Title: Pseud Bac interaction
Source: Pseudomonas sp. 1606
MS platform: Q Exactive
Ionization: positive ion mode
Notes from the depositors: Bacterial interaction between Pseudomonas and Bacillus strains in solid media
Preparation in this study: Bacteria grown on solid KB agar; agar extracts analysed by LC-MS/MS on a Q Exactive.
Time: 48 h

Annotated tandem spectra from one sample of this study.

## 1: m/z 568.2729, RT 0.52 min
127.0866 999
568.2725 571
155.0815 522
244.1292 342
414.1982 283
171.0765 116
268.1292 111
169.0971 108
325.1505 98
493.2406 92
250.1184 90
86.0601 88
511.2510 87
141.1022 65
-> Likely formula C24H37N7O9 ([M+H]+, ion C24H38N7O9+). Likely class: Polypeptides.
Peaks:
  86.0601 C4H8NO+
  127.0866 C6H11N2O+
  141.1022 C7H13N2O+
  155.0815 C7H11N2O2+
  169.0971 C8H13N2O2+
  171.0765 C7H11N2O3+
  244.1292 C10H18N3O4+
  250.1184 C12H16N3O3+
  268.1292 C12H18N3O4+
  414.1982 C17H28N5O7+
  493.2406 C22H33N6O7+ loss of C2H5NO2
  511.2510 C22H35N6O8+ loss of C2H3NO
  568.2725 C24H38N7O9+ (precursor)

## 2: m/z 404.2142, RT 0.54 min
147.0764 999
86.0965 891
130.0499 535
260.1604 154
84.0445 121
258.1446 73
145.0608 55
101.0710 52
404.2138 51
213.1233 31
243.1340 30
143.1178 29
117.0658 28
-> Likely formula C16H29N5O7 ([M+H]+, ion C16H30N5O7+). Likely class: Polypeptides.
Peaks:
  84.0445 C4H6NO+
  86.0965 C5H12N+
  101.0710 C4H9N2O+
  130.0499 C5H8NO3+
  145.0608 C5H9N2O3+
  147.0764 C5H11N2O3+
  258.1446 C11H20N3O4+
  260.1604 C11H22N3O4+
  404.2138 C16H30N5O7+ (precursor)
Structure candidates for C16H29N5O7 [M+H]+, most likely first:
  16% CC(C)CC(NC(=O)CNC(=O)C(N)CO)C(=O)NC(CCC(N)=O)C(=O)O (in silico)
  84% something else

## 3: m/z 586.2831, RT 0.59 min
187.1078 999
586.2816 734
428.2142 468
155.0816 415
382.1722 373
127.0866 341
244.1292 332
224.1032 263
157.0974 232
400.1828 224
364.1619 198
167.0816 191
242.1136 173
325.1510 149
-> Composition C24H40N7O10+; not identified further. Another ion of the same compound would help confirm this.
Peaks:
  127.0866 C6H11N2O+
  155.0816 C7H11N2O2+
  157.0974 C7H13N2O2+
  167.0816 C8H11N2O2+
  187.1078 C8H15N2O3+
  224.1032 C10H14N3O3+
  242.1136 C10H16N3O4+
  244.1292 C10H18N3O4+
  325.1510 C14H21N4O5+
  364.1619 C16H22N5O5+
  400.1828 C16H26N5O7+
  428.2142 C18H30N5O7+
  586.2816 C24H40N7O10+ (precursor)

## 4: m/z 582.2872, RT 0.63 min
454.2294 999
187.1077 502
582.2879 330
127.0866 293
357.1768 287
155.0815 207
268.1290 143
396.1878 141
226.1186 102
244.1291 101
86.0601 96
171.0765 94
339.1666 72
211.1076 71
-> Likely formula C25H39N7O9 ([M+H]+, ion C25H40N7O9+). Likely class: Polypeptides.
Peaks:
  86.0601 C4H8NO+
  127.0866 C6H11N2O+
  155.0815 C7H11N2O2+
  171.0765 C7H11N2O3+
  187.1077 C8H15N2O3+
  211.1076 C10H15N2O3+
  226.1186 C10H16N3O3+
  244.1291 C10H18N3O4+
  268.1290 C12H18N3O4+
  339.1666 C15H23N4O5+
  357.1768 C15H25N4O6+
  396.1878 C17H26N5O6+
  454.2294 C20H32N5O7+
  582.2879 C25H40N7O9+ (precursor)

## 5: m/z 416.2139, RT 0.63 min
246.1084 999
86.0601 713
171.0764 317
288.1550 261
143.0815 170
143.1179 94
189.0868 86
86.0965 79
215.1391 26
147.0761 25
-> Likely formula C17H29N5O7 ([M+H]+, ion C17H30N5O7+). Likely class: Carboxylic acids and derivatives.
Peaks:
  86.0601 C4H8NO+
  86.0965 C5H12N+
  143.0815 C6H11N2O2+
  143.1179 C7H15N2O+
  171.0764 C7H11N2O3+
  189.0868 C7H13N2O4+
  246.1084 C9H16N3O5+
  288.1550 C12H22N3O5+

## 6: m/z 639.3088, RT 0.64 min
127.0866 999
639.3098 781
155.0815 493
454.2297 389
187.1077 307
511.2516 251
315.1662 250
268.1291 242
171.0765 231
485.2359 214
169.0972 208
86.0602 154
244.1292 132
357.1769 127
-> Likely formula C27H42N8O10 ([M+H]+, ion C27H43N8O10+).
Peaks:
  86.0602 C4H8NO+
  127.0866 C6H11N2O+
  155.0815 C7H11N2O2+
  169.0972 C8H13N2O2+
  171.0765 C7H11N2O3+
  187.1077 C8H15N2O3+
  244.1292 C10H18N3O4+
  268.1291 C12H18N3O4+
  454.2297 C20H32N5O7+
  485.2359 C20H33N6O8+
  511.2516 C22H35N6O8+
  639.3098 C27H43N8O10+ (precursor)
Structure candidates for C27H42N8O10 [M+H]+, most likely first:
  15% CC(NC(=O)CNC(=O)C(C)NC(=O)C1CCCN1C(=O)CNC(=O)C1CC(O)CN1C(=O)C1CCCN1C(=O)CN)C(=O)O (in silico)
  85% something else

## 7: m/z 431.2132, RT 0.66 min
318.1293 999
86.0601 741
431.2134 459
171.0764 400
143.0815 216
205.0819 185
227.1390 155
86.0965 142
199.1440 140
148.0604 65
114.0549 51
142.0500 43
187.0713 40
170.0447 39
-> Likely formula C18H30N4O8 ([M+H]+, ion C18H31N4O8+). Likely class: Carboxylic acids and derivatives.
Peaks:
  86.0601 C4H8NO+
  86.0965 C5H12N+
  114.0549 C5H8NO2+
  142.0500 C6H8NO3+
  143.0815 C6H11N2O2+
  148.0604 C5H10NO4+
  171.0764 C7H11N2O3+
  199.1440 C10H19N2O2+
  205.0819 C7H13N2O5+
  227.1390 C11H19N2O3+
  318.1293 C12H20N3O7+
  431.2134 C18H31N4O8+ (precursor)
Structure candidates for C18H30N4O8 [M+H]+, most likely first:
  15% CCC(C)C(N)C(=O)N1CC(O)CC1C(=O)NCC(=O)NC(CCC(=O)O)C(=O)O (in silico)
  4% CC(C)CC(N)C(=O)N1CC(O)CC1C(=O)NCC(=O)NC(CCC(=O)O)C(=O)O (in silico)
  81% something else

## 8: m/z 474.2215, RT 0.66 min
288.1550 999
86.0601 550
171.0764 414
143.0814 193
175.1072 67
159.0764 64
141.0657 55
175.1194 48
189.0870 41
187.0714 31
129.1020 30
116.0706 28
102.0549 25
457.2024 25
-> Likely formula C19H31N5O9 ([M+H]+, ion C19H32N5O9+).
Peaks:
  86.0601 C4H8NO+
  141.0657 C6H9N2O2+
  143.0814 C6H11N2O2+
  159.0764 C6H11N2O3+
  171.0764 C7H11N2O3+
  175.1072 C7H15N2O3+
  175.1194 C6H15N4O2+
  189.0870 C7H13N2O4+
  288.1550 C12H22N3O5+
Structure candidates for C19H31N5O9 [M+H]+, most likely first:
  18% CC(C)C(NC(=O)CNC(=O)C1CC(O)CN1C(=O)C(CCC(=O)O)NC(=O)CN)C(=O)O (in silico)
  82% something else

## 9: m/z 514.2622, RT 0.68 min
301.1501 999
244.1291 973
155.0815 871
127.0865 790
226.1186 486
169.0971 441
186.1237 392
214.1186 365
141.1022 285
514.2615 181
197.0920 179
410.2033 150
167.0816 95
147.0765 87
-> Likely formula C21H35N7O8 ([M+H]+, ion C21H36N7O8+).
Peaks:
  127.0865 C6H11N2O+
  141.1022 C7H13N2O+
  147.0765 C5H11N2O3+
  155.0815 C7H11N2O2+
  167.0816 C8H11N2O2+
  169.0971 C8H13N2O2+
  186.1237 C8H16N3O2+
  197.0920 C9H13N2O3+
  214.1186 C9H16N3O3+
  226.1186 C10H16N3O3+
  244.1291 C10H18N3O4+
  301.1501 C12H21N4O5+
  410.2033 C18H28N5O6+
  514.2615 C21H36N7O8+ (precursor)

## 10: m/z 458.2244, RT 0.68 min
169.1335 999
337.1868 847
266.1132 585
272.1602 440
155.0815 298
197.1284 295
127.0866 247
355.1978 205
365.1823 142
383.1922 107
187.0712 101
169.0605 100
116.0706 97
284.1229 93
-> Likely formula C19H31N5O8 ([M+H]+, ion C19H32N5O8+).
Peaks:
  116.0706 C5H10NO2+
  127.0866 C6H11N2O+
  155.0815 C7H11N2O2+
  169.0605 C7H9N2O3+
  169.1335 C9H17N2O+
  187.0712 C7H11N2O4+
  197.1284 C10H17N2O2+
  266.1132 C12H16N3O4+
  272.1602 C12H22N3O4+
  355.1978 C16H27N4O5+
  365.1823 C17H25N4O5+ loss of C2H7NO3
  383.1922 C17H27N4O6+ loss of C2H5NO2
Structure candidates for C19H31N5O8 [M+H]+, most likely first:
  18% CC(C)C(NC(=O)C1CCCN1C(=O)CNC(=O)C(N)CCC(=O)O)C(=O)NCC(=O)O (in silico)
  82% something else

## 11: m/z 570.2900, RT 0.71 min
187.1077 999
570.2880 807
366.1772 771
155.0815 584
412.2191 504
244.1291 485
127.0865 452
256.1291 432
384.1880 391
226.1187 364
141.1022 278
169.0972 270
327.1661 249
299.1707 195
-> Likely formula C24H39N7O9 ([M+H]+, ion C24H40N7O9+).
Peaks:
  127.0865 C6H11N2O+
  141.1022 C7H13N2O+
  155.0815 C7H11N2O2+
  169.0972 C8H13N2O2+
  187.1077 C8H15N2O3+
  226.1187 C10H16N3O3+
  244.1291 C10H18N3O4+
  256.1291 C11H18N3O4+
  384.1880 C16H26N5O6+
  412.2191 C18H30N5O6+
  570.2880 C24H40N7O9+ (precursor)

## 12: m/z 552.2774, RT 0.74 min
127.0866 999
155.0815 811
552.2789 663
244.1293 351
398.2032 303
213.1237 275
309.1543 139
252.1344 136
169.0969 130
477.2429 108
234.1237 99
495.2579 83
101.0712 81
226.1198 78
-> Likely formula C24H37N7O8 ([M+H]+, ion C24H38N7O8+). Likely class: Polypeptides.
Peaks:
  101.0712 C4H9N2O+
  127.0866 C6H11N2O+
  155.0815 C7H11N2O2+
  169.0969 C8H13N2O2+
  213.1237 C10H17N2O3+
  234.1237 C12H16N3O2+
  244.1293 C10H18N3O4+
  252.1344 C12H18N3O3+
  309.1543 C13H25O8+
  398.2032 C17H28N5O6+
  552.2789 C24H38N7O8+ (precursor)
Structure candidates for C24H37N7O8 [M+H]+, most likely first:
  16% CC(NC(=O)C1CCCN1C(=O)CNC(=O)C1CCCN1C(=O)C1CCCN1C(=O)CN)C(=O)NCC(=O)O (in silico)
  84% something else
